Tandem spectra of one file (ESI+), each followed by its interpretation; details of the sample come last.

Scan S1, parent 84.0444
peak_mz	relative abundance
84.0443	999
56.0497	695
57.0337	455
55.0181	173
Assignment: Likely formula C4H5NO ([M+H]+, ion C4H6NO+). Estimated probability 0.92.
Peak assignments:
55.0181 C3H3O+ (CH3N lost)
56.0497 C3H6N+ (CO lost)
57.0337 C3H5O+ (HCN lost)
84.0443 C4H6NO+ precursor
Chance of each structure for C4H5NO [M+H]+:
1-azabicyclo[2.1.0]pentan-5-one, O=C1C2CCN12 0.13
1-(2H-azirin-3-yl)ethanone, CC(=O)C1=NC1 0.05
other 0.82

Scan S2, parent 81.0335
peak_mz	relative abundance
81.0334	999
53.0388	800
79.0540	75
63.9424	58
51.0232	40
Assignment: The ion is C5H5O+. Estimated probability 1.00.
Peak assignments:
51.0232 C4H3+ (CH2O lost)
53.0388 C4H5+ (CO lost)
81.0334 C5H5O+ precursor

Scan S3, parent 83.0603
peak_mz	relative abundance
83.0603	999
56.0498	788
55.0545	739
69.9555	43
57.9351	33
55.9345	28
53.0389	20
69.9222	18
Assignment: Likely formula C4H6N2 ([M+H]+, ion C4H7N2+). Estimated probability 0.93.
Peak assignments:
56.0498 C3H6N+ (HCN lost)
83.0603 C4H7N2+ precursor
Chance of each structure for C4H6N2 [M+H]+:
Fomepizole, Cc1cn[nH]c1 0.35
4-methylimidazole, Cc1cnc[nH]1 0.05
N-methylpyrazole, Cn1cccn1 0.04
5-methyl-1H-pyrazole, Cc1ccn[nH]1 0.03
1-Methylimidazole, Cn1ccnc1 0.03
other 0.50

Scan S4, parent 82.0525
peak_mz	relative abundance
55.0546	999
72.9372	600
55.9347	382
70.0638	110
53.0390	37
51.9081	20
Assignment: Unknown.

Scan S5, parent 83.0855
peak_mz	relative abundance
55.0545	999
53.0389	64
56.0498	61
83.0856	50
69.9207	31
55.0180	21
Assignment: The ion is C6H11+. Estimated probability 1.00.
Peak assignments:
53.0389 C4H5+ (C2H6 lost)
55.0545 C4H7+ (C2H4 lost)
83.0856 C6H11+ precursor
